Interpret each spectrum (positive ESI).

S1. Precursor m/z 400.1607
- DOMINANT (over 25%): 365.1241 [C18H21O8+ (H2O + NH3 lost)]	347.1128 [C18H19O7+ (2 H2O + NH3 lost)]	383.1354	319.1181 [C17H19O6+ (CH7NO3 lost)]	301.1075 [C17H17O5+ (CH9NO4 lost)]	337.1299	273.1125 [C16H17O4+]	329.1022 [C18H17O6+ (H9NO3 lost)]	347.1499
- INTERMEDIATE (5 to 25%): 255.1009	365.0860	259.0965 [C15H15O4+]	329.1393	291.1235 [C16H19O5+]	319.0813 [C16H15O7+ (C2H11NO2 lost)]	129.0547 [C6H9O3+]	365.1609	287.0918 [C16H15O5+]	231.1020 [C14H15O3+]	227.1069 [C15H15O2+]	301.1438	305.1032 [C16H17O6+ (C2H9NO3 lost)]	275.1281 [C16H19O4+]	319.1545	283.0966 [C17H15O4+]	229.1226 [C15H17O2+]	257.1176 [C16H17O3+]	337.0914 [C16H17O8+ (C2H9NO lost)]
Result: Likely formula C18H22O9 ([M+NH4]+, ion C18H26NO9+). tR 198 s.

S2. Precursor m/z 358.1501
- DOMINANT (over 25%): 323.1129 [C16H19O7+ (H2O + NH3 lost)]	341.1244 [C16H21O8+ (NH3 lost)]	277.1075 [C15H17O5+ (CH7NO3 lost)]	305.1022 [C16H17O6+ (2 H2O + NH3 lost)]	295.1179 [C15H19O6+ (CH5NO2 lost)]	259.0967 [C15H15O4+ (CH9NO4 lost)]	231.1018 [C14H15O3+]	323.1491	305.1387
- INTERMEDIATE (5 to 25%): 203.1069 [C13H15O2+]	249.1128 [C14H17O4+]	217.0863 [C13H13O3+]	287.0917 [C16H15O5+ (H9NO3 lost)]	189.0914 [C12H13O2+]	263.0914 [C14H15O5+ (C2H9NO3 lost)]	287.1279	323.0759	215.1070 [C14H15O2+]	235.0962 [C13H15O4+]	259.1329	233.1171 [C14H17O3+]	173.0962 [C12H13O+]	175.1118 [C12H15O+]	203.0704	340.1388 [C16H22NO7+ (H2O lost)]	245.0807 [C14H13O4+]	187.1123 [C13H15O+]	340.1760
Result: Ion formula C16H24NO8+; adduct and structure open. tR 199 s.

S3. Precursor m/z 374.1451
- DOMINANT (over 25%): 339.1078 [C16H19O8+ (H2O + NH3 lost)]	321.0970 [C16H17O7+ (2 H2O + NH3 lost)]	293.1022 [C15H17O6+ (CH7NO3 lost)]	311.1128 [C15H19O7+ (CH5NO2 lost)]	321.1337	357.1157	275.0917 [C15H15O5+ (CH9NO4 lost)]	339.1443	247.0968 [C14H15O4+]	275.1277	87.0443 [C4H7O2+]
- INTERMEDIATE (5 to 25%): 265.1073 [C14H17O5+]	303.1230	293.1381	233.0814 [C13H13O4+]	303.0864 [C16H15O6+ (H9NO3 lost)]	279.0868 [C14H15O6+ (C2H9NO3 lost)]	231.1018 [C14H15O3+]	261.0759 [C14H13O5+]	205.0862 [C12H13O3+]	203.1067 [C13H15O2+]	297.0971 [C14H17O7+ (C2H7NO2 lost)]	219.1019 [C13H15O3+]	189.0909 [C12H13O2+]	229.0866 [C14H13O3+]	251.0912 [C13H15O5+]	201.0914 [C13H13O2+]	215.1071 [C14H15O2+]
Result: Likely formula C16H20O9 ([M+NH4]+, ion C16H24NO9+). tR 199 s.

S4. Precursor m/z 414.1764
- DOMINANT (over 25%): 379.1400 [C19H23O8+ (H2O + NH3 lost)]	361.1288 [C19H21O7+ (2 H2O + NH3 lost)]	379.1022	333.1337 [C18H21O6+ (CH7NO3 lost)]	397.1511	315.1229 [C18H19O5+ (CH9NO4 lost)]	333.0972 [C17H17O7+ (C2H11NO2 lost)]	397.1129	351.1081 [C17H19O8+ (C2H9NO lost)]	361.0913	287.1279 [C17H19O4+]	169.0498 [C8H9O4+]	343.1176 [C19H19O6+ (H9NO3 lost)]	351.1455	287.0918 [C16H15O5+]	315.0860 [C17H15O6+ (C2H13NO3 lost)]	414.1786 [precursor]	273.1124 [C16H17O4+]
- INTERMEDIATE (5 to 25%): 111.0442 [C6H7O2+]	269.1178 [C17H17O3+]	227.1072 [C15H15O2+]	305.1027 [C16H17O6+]	297.1122 [C18H17O4+]	215.1068 [C14H15O2+]	259.0968	319.1180 [C17H19O6+ (C2H9NO3 lost)]	301.1072 [C17H17O5+]	241.1225 [C16H17O2+]
Result: Likely formula C19H24O9 ([M+NH4]+, ion C19H28NO9+). tR 200 s.

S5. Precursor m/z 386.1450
- DOMINANT (over 25%): 351.1079 [C17H19O8+ (H2O + NH3 lost)]	351.1452	369.1193 [C17H21O9+ (NH3 lost)]	333.0972 [C17H17O7+ (2 H2O + NH3 lost)]	305.1024 [C16H17O6+ (CH7NO3 lost)]	333.1341	323.1135 [C16H19O7+ (CH5NO2 lost)]	287.1281	305.1389	259.0968 [C15H15O4+]	287.0920 [C16H15O5+ (CH9NO4 lost)]	369.1564	315.1231	277.1078 [C15H17O5+]
- INTERMEDIATE (5 to 25%): 217.0866 [C13H13O3+]	368.1311	231.1019 [C14H15O3+]	269.1176	215.1070 [C14H15O2+]	291.0872 [C15H15O6+ (C2H9NO3 lost)]	273.1123 [C16H17O4+]	241.1227 [C16H17O2+]	259.1332 [C16H19O3+]	241.0870 [C15H13O3+]	245.1179 [C15H17O3+]	245.0811 [C14H13O4+]	173.0962 [C12H13O+]	261.1122 [C15H17O4+]
Result: Likely formula C17H20O9 ([M+NH4]+, ion C17H24NO9+). tR 201 s.

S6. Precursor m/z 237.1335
- DOMINANT (over 25%): 117.0547 [C5H9O3+]	155.0705 [C8H11O3+ (C2H10O3 lost)]	103.0391 [C4H7O3+]
- INTERMEDIATE (5 to 25%): 95.0493 [C6H7O+]	127.0755 [C7H11O2+]	119.0704 [C5H11O3+]	113.0598 [C6H9O2+]	161.0811 [C7H13O4+ (C3H8O2 lost)]	141.0548 [C7H9O3+ (C3H12O3 lost)]	89.0599 [C4H9O2+]	131.0704 [C6H11O3+]
- MINOR (up to 5%): 120.0809	145.0861	85.0650	101.0598	75.0444	133.0861
Result: Likely formula C10H20O6 ([M+H]+, ion C10H21O6+). tR 201 s.

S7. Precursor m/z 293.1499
- DOMINANT (over 25%): 293.1505 [precursor]	275.1393 [C15H19N2O3+ (H2O lost)]
- INTERMEDIATE (5 to 25%): 233.1290 [C13H17N2O2+ (C2H4O2 lost)]	261.1237 [C14H17N2O3+ (CH4O lost)]	234.1127 [C13H16NO3+ (C2H5NO lost)]	276.1227 [C15H18NO4+ (NH3 lost)]	247.1441 [C14H19N2O2+ (CH2O2 lost)]	248.1285 [C14H18NO3+ (CH3NO lost)]	275.1033	163.0897	162.0914 [C10H12NO+]
- MINOR (up to 5%): 230.1177 [C14H16NO2+ (CH5NO2 lost)]	258.1126 [C15H16NO3+ (H2O + NH3 lost)]	205.0989	229.1359	202.1238 [C13H16NO+ (C2H5NO3 lost)]	217.1342 [C13H17N2O+ (C2H4O3 lost)]	257.1275	124.0759 [C7H10NO+]	249.1596 [C14H21N2O2+ (CO2 lost)]	136.0760 [C8H10NO+]	75.0266	204.1387 [C13H18NO+ (C2H3NO3 lost)]	232.1334 [C14H18NO2+ (CH3NO2 lost)]	138.0914 [C8H12NO+]	134.0801	187.1112 [C13H15O+]	261.0875
Result: Ion formula C15H21N2O4+; adduct and structure open. tR 201 s.

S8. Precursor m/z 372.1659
- DOMINANT (over 25%): 337.1289 [C17H21O7+ (H2O + NH3 lost)]	103.0391 [C4H7O3+]	319.1179 [C17H19O6+ (2 H2O + NH3 lost)]	355.1404	291.1229 [C16H19O5+ (CH7NO3 lost)]	337.0919	273.1122 [C16H17O4+ (CH9NO4 lost)]	291.0867 [C15H15O6+ (C2H11NO2 lost)]	355.1024	372.1609	309.0972 [C15H17O7+ (C2H9NO lost)]	309.1339 [C16H21O6+ (CH5NO2 lost)]	245.1175 [C15H17O3+]	301.1074 [C17H17O5+ (H9NO3 lost)]	319.0812
- INTERMEDIATE (5 to 25%): 89.0599 [C4H9O2+]	99.0442 [C5H7O2+]	231.1019 [C14H15O3+]	319.1544	245.0809 [C14H13O4+]	259.0967 [C15H15O4+]	203.1071 [C13H15O2+]	217.0860	227.1069 [C15H15O2+]	229.1223 [C15H17O2+]	277.1074 [C15H17O5+ (C2H9NO3 lost)]	263.0924 [C14H15O5+]	189.0909 [C12H13O2+]
Result: Likely formula C17H22O8 ([M+NH4]+, ion C17H26NO8+). tR 201 s.

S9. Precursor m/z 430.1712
- DOMINANT (over 25%): 187.0967 [C9H15O4+]	103.0391 [C4H7O3+]
- INTERMEDIATE (5 to 25%): 395.1346 [C19H23O9+ (H2O + NH3 lost)]	377.1234 [C19H21O8+ (2 H2O + NH3 lost)]	113.0598 [C6H9O2+]	331.1479	349.1242	257.1003	413.1486	359.1127 [C19H19O7+ (H9NO3 lost)]	313.1337	303.1230 [C17H19O5+]	395.0951	95.0493 [C6H7O+]	367.1397 [C18H23O8+ (CH5NO2 lost)]	85.0650 [C5H9O+]	285.1125 [C17H17O4+]	127.0392 [C6H7O3+]	205.1073 [C9H17O5+]	367.1019 [C17H19O9+ (C2H9NO lost)]	317.1024 [C17H17O6+]	131.0703 [C6H11O3+]	289.1075 [C16H17O5+]	331.1143	349.0913 [C17H17O8+ (C2H11NO2 lost)]	335.1127 [C17H19O7+ (C2H9NO3 lost)]	377.0849	169.0861 [C9H13O3+]
Result: Likely formula C19H24O10 ([M+NH4]+, ion C19H28NO10+). tR 202 s.

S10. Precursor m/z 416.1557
- DOMINANT (over 25%): 381.1183 [C18H21O9+ (H2O + NH3 lost)]	335.1127 [C17H19O7+ (CH7NO3 lost)]	363.1071 [C18H19O8+ (2 H2O + NH3 lost)]	239.1490	399.1256	317.1022 [C17H17O6+ (CH9NO4 lost)]	89.0599 [C4H9O2+]	363.1452	353.1238 [C17H21O8+ (CH5NO2 lost)]	133.0861 [C6H13O3+]	381.1561	289.1073 [C16H17O5+]	345.0966 [C18H17O7+ (H9NO3 lost)]	317.1387	345.1338
- INTERMEDIATE (5 to 25%): 307.1178 [C16H19O6+]	275.0918 [C15H15O5+]	243.1020 [C15H15O3+]	335.1499	99.0442 [C5H7O2+]	321.0975 [C16H17O7+ (C2H9NO3 lost)]	271.0969 [C16H15O4+]	261.1122 [C15H17O4+]	299.0914 [C17H15O5+]	273.1127 [C16H17O4+]	245.1174 [C15H17O3+]	303.0866 [C16H15O6+]	215.1068 [C14H15O2+]
Result: Likely formula C18H22O10 ([M+NH4]+, ion C18H26NO10+). tR 202 s.

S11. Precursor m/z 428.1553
- DOMINANT (over 25%): 393.1185 [C19H21O9+ (H2O + NH3 lost)]	184.0735 [C9H12O4+•]	104.1071 [C5H14NO+]	375.1074 [C19H19O8+ (2 H2O + NH3 lost)]	347.1126 [C18H19O7+ (CH7NO3 lost)]	411.1250	365.1230 [C18H21O8+ (CH5NO2 lost)]	393.1572	375.1454	329.1020 [C18H17O6+ (CH9NO4 lost)]	329.1389	301.1073 [C17H17O5+]	396.1789	347.1501	319.1182 [C17H19O6+]
- INTERMEDIATE (5 to 25%): 357.1341	283.0970 [C17H15O4+]	357.0968 [C19H17O7+ (H9NO3 lost)]	428.1537 [precursor]	257.1172 [C16H17O3+]	285.1126 [C17H17O4+]	273.1125 [C16H17O4+]	333.0976 [C17H17O7+ (C2H9NO3 lost)]	301.1439 [C18H21O4+]	86.0967 [C5H12N+]	259.0966 [C15H15O4+]	311.1281	283.1330 [C18H19O3+]
Result: Formula only (level 4): ion C19H26NO10+; adduct uncertain. tR 202 s.

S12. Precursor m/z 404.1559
- DOMINANT (over 25%): 369.1181 [C17H21O9+ (H2O + NH3 lost)]	351.1072 [C17H19O8+ (2 H2O + NH3 lost)]	323.1126 [C16H19O7+ (CH7NO3 lost)]	305.1022 [C16H17O6+ (CH9NO4 lost)]	341.1233 [C16H21O8+ (CH5NO2 lost)]	351.1447	333.0969 [C17H17O7+ (H9NO3 lost)]	277.1073 [C15H17O5+]	333.1335	309.0971 [C15H17O7+ (C2H9NO3 lost)]	263.0919 [C14H15O5+]	369.1552	387.1251
- INTERMEDIATE (5 to 25%): 245.0810 [C14H13O4+]	259.0975 [C15H15O4+]	287.0917 [C16H15O5+]	291.0865 [C15H15O6+]	217.0862 [C13H13O3+]	295.1173 [C15H19O6+]	231.1016 [C14H15O3+]	305.1384	219.1017 [C13H15O3+]	287.1279	404.1564 [precursor]	323.1490	337.0919 [C16H17O8+ (CH9NO2 lost)]	273.0759 [C15H13O5+]	291.1224 [C16H19O5+]
Result: Likely formula C17H22O10 ([M+NH4]+, ion C17H26NO10+). tR 203 s.

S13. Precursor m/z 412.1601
- DOMINANT (over 25%): 377.1245 [C19H21O8+ (H2O + NH3 lost)]	395.1345 [C19H23O9+ (NH3 lost)]	359.1128 [C19H19O7+ (2 H2O + NH3 lost)]	331.1183 [C18H19O6+ (CH7NO3 lost)]	349.1305	313.1074 [C18H17O5+ (CH9NO4 lost)]	359.1504	285.1122 [C17H17O4+]
- INTERMEDIATE (5 to 25%): 377.1625	394.1531	313.1438	303.1233 [C17H19O5+]	103.0391 [C4H7O3+]	271.0969 [C16H15O4+]	331.1551	341.1022 [C19H17O6+ (H9NO3 lost)]	341.1391	257.1174 [C16H17O3+]	241.1229 [C16H17O2+]	317.1041	376.1424	243.1024 [C15H15O3+]	267.1020 [C17H15O3+]	269.1172 [C17H17O3+]	227.1076 [C15H15O2+]	349.0916 [C17H17O8+ (C2H9NO lost)]	331.0816 [C17H15O7+ (C2H11NO2 lost)]	363.1124
Result: Likely formula C19H22O9 ([M+NH4]+, ion C19H26NO9+). tR 204 s.

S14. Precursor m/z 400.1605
- DOMINANT (over 25%): 365.1238 [C18H21O8+ (H2O + NH3 lost)]	347.1128 [C18H19O7+ (2 H2O + NH3 lost)]	383.1350 [C18H23O9+ (NH3 lost)]	319.1179 [C17H19O6+ (CH7NO3 lost)]	301.1073 [C17H17O5+ (CH9NO4 lost)]	337.1291 [C17H21O7+ (CH5NO2 lost)]	347.1496	273.1122 [C16H17O4+]
- INTERMEDIATE (5 to 25%): 329.1018 [C18H17O6+ (H9NO3 lost)]	301.1434	365.0857	400.1578 [precursor]	259.0969 [C15H15O4+]	365.1611	255.1019 [C16H15O3+]	171.0654 [C8H11O4+]	329.1389	291.1232 [C16H19O5+]	305.1024 [C16H17O6+ (C2H9NO3 lost)]	287.0916 [C16H15O5+]	337.0920 [C16H17O8+ (C2H9NO lost)]	319.0814 [C16H15O7+ (C2H11NO2 lost)]	245.1172 [C15H17O3+]	277.1075 [C15H17O5+]	227.1068 [C15H15O2+]	231.1019 [C14H15O3+]	215.1075 [C14H15O2+]	213.0918 [C14H13O2+]
Result: Ion formula C18H26NO9+; adduct and structure open. tR 204 s.

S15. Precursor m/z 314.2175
- DOMINANT (over 25%): 103.0755 [C5H11O2+]	89.0599 [C4H9O2+]	133.0861 [C6H13O3+]	297.1910 [C13H29O7+ (NH3 lost)]	147.1017 [C7H15O3+]
- INTERMEDIATE (5 to 25%): 279.1231	297.1357	177.1125	296.1134	297.0975	279.0871	251.0913	261.1124	233.1171	233.0815
- MINOR (up to 5%): 250.1069	236.0916	215.1069	278.1040	268.1182	261.0764	254.1028	93.0701	205.0862	296.1495	251.1277	282.0971
Result: Likely formula C13H28O7 ([M+NH4]+, ion C13H32NO7+). tR 205 s.
Ranked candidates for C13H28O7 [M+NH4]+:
hexaethylene glycol monomethyl ether, COCCOCCOCCOCCOCCOCCO 0.46
other 0.54

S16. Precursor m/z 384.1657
- DOMINANT (over 25%): 349.1294 [C18H21O7+ (H2O + NH3 lost)]	367.1421	331.1180 [C18H19O6+ (2 H2O + NH3 lost)]	303.1231 [C17H19O5+ (CH7NO3 lost)]	384.1634 [precursor]	321.1350	285.1125 [C17H17O4+ (CH9NO4 lost)]	349.0919	367.1025	366.1194
- INTERMEDIATE (5 to 25%): 257.1178 [C16H17O3+]	331.1548	366.1552 [C18H24NO7+ (H2O lost)]	321.0977 [C16H17O7+ (C2H9NO lost)]	313.1076 [C18H17O5+ (H9NO3 lost)]	289.1078 [C16H17O5+ (C2H9NO3 lost)]	215.1067 [C14H15O2+]	275.1283 [C16H19O4+]	241.1227 [C16H17O2+]	261.1125 [C15H17O4+]	243.1021 [C15H15O3+]	303.0870 [C16H15O6+ (C2H11NO2 lost)]	349.1658	331.0812	348.1456 [C18H22NO6+ (2 H2O lost)]	99.0442 [C5H7O2+]	348.1075	229.0864
Result: Ion formula C18H26NO8+; adduct and structure open. tR 205 s.

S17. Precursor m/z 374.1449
- DOMINANT (over 25%): 339.1075 [C16H19O8+ (H2O + NH3 lost)]	293.1020 [C15H17O6+ (CH7NO3 lost)]	321.0969 [C16H17O7+ (2 H2O + NH3 lost)]	311.1127 [C15H19O7+ (CH5NO2 lost)]	321.1336	357.1180 [C16H21O9+ (NH3 lost)]	339.1442	275.0917 [C15H15O5+ (CH9NO4 lost)]	247.0965 [C14H15O4+]	275.1276	265.1072 [C14H17O5+]	303.1229	293.1382
- INTERMEDIATE (5 to 25%): 233.0810 [C13H13O4+]	279.0865 [C14H15O6+ (C2H9NO3 lost)]	303.0864 [C16H15O6+ (H9NO3 lost)]	205.0863 [C12H13O3+]	219.1015 [C13H15O3+]	189.0912 [C12H13O2+]	357.1546	203.1066 [C13H15O2+]	231.1020 [C14H15O3+]	251.0913 [C13H15O5+]	261.0760 [C14H13O5+]	201.0914 [C13H13O2+]	257.1181	229.0866 [C14H13O3+]	233.1172 [C14H17O3+]
Result: Likely formula C16H20O9 ([M+NH4]+, ion C16H24NO9+). tR 206 s.

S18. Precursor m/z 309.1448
- DOMINANT (over 25%): 309.1447 [precursor]	291.1336 [C15H19N2O4+ (H2O lost)]	292.1167
- INTERMEDIATE (5 to 25%): 277.1188 [C14H17N2O4+ (CH4O lost)]	264.1223	263.1387 [C14H19N2O3+ (CH2O2 lost)]	277.1548	249.1235 [C13H17N2O3+ (C2H4O2 lost)]	246.1124 [C14H16NO3+ (CH5NO2 lost)]	291.0964	277.0703	124.0759 [C7H10NO+]	274.1079 [C15H16NO4+ (H2O + NH3 lost)]	235.0591	291.1691	273.1196	267.1346 [C13H19N2O4+ (C2H2O lost)]	245.1272	138.0914 [C8H12NO+]	259.1078 [C14H15N2O3+ (CH6O2 lost)]	203.1050	164.0706 [C9H10NO2+]	218.1174 [C13H16NO2+ (C2H5NO3 lost)]	232.0979 [C13H14NO3+ (C2H7NO2 lost)]	175.1119 [C12H15O+]	204.1016 [C12H14NO2+]	175.0750 [C11H11O2+]
- MINOR (up to 5%): 189.0896
Result: Ion formula C15H21N2O5+; adduct and structure open. tR 206 s.

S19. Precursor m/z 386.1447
- DOMINANT (over 25%): 351.1080 [C17H19O8+ (H2O + NH3 lost)]	351.1450	333.1340	369.1189 [C17H21O9+ (NH3 lost)]	305.1024 [C16H17O6+ (CH7NO3 lost)]	333.0970 [C17H17O7+ (2 H2O + NH3 lost)]	323.1132 [C16H19O7+ (CH5NO2 lost)]	287.1281	305.1389	287.0919 [C16H15O5+ (CH9NO4 lost)]	315.1230	259.0969 [C15H15O4+]	369.1562	277.1075 [C15H17O5+]
- INTERMEDIATE (5 to 25%): 231.1018 [C14H15O3+]	245.1176 [C15H17O3+]	259.1330 [C16H19O3+]	245.0812 [C14H13O4+]	273.1122 [C16H17O4+]	215.1071 [C14H15O2+]	315.0864 [C17H15O6+ (H9NO3 lost)]	217.0863 [C13H13O3+]	291.0870 [C15H15O6+ (C2H9NO3 lost)]	201.0910 [C13H13O2+]	263.0916 [C14H15O5+]	261.1124 [C15H17O4+]	368.1314	323.1503
Result: Likely formula C17H20O9 ([M+NH4]+, ion C17H24NO9+). tR 207 s.

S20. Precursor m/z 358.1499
- DOMINANT (over 25%): 323.1128 [C16H19O7+ (H2O + NH3 lost)]	341.1241 [C16H21O8+ (NH3 lost)]	305.1020 [C16H17O6+ (2 H2O + NH3 lost)]	277.1073 [C15H17O5+ (CH7NO3 lost)]	89.0598 [C4H9O2+]	295.1181 [C15H19O6+ (CH5NO2 lost)]	133.0860 [C6H13O3+]	305.1385	259.0966 [C15H15O4+ (CH9NO4 lost)]	323.1490	231.1019 [C14H15O3+]
- INTERMEDIATE (5 to 25%): 249.1120 [C14H17O4+]	217.0862 [C13H13O3+]	203.1068 [C13H15O2+]	189.0912 [C12H13O2+]	263.0920 [C14H15O5+ (C2H9NO3 lost)]	287.1278	235.0968 [C13H15O4+]	277.1430	259.1329	245.0810 [C14H13O4+]	233.1175 [C14H17O3+]	287.0918 [C16H15O5+ (H9NO3 lost)]	341.1597	281.1022 [C14H17O6+ (C2H7NO2 lost)]	213.0915 [C14H13O2+]	215.1068 [C14H15O2+]	173.0964 [C12H13O+]
Result: Ion formula C16H24NO8+; adduct and structure open. tR 211 s.

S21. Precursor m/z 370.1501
- DOMINANT (over 25%): 335.1133 [C17H19O7+ (H2O + NH3 lost)]	353.1255	335.1504	289.1074 [C16H17O5+ (CH7NO3 lost)]	307.1187 [C16H19O6+ (CH5NO2 lost)]	317.1023 [C17H17O6+ (2 H2O + NH3 lost)]	317.1389	353.1619	370.1512 [precursor]	352.1400 [C17H22NO7+ (H2O lost)]	289.1435
- INTERMEDIATE (5 to 25%): 243.1027 [C15H15O3+]	271.0968 [C16H15O4+ (CH9NO4 lost)]	271.1329	261.1126 [C15H17O4+]	201.0911 [C13H13O2+]	215.1071 [C14H15O2+]	185.0809 [C9H13O4+]	299.1280	334.1301	245.1172 [C15H17O3+]	275.0902	199.1116 [C14H15O+]	247.0963 [C14H15O4+]	99.0442 [C5H7O2+]	352.1031	306.1352	231.1022 [C14H15O3+]
Result: Ion formula C17H24NO8+; adduct and structure open. tR 212 s.

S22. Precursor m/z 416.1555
- DOMINANT (over 25%): 381.1182 [C18H21O9+ (H2O + NH3 lost)]	363.1071 [C18H19O8+ (2 H2O + NH3 lost)]	335.1127 [C17H19O7+ (CH7NO3 lost)]	363.1450	317.1024 [C17H17O6+ (CH9NO4 lost)]	353.1236 [C17H21O8+ (CH5NO2 lost)]	381.1562	399.1250	317.1387	289.1074 [C16H17O5+]	345.1339	275.0918 [C15H15O5+]	345.0964 [C18H17O7+ (H9NO3 lost)]	335.1497
- INTERMEDIATE (5 to 25%): 321.0970 [C16H17O7+ (C2H9NO3 lost)]	271.0968 [C16H15O4+]	307.1180 [C16H19O6+]	243.1020 [C15H15O3+]	303.0866 [C16H15O6+]	89.0599 [C4H9O2+]	299.1281	245.1176 [C15H17O3+]	231.1018 [C14H15O3+]	261.1127 [C15H17O4+]	239.1488	133.0861 [C6H13O3+]	257.1176 [C16H17O3+]	215.1067 [C14H15O2+]
Result: Likely formula C18H22O10 ([M+NH4]+, ion C18H26NO10+). tR 213 s.

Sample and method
Source given for the study: Ocean Environmental Samples
Acquired on: Q Exactive
Method: Q Exactive
Project: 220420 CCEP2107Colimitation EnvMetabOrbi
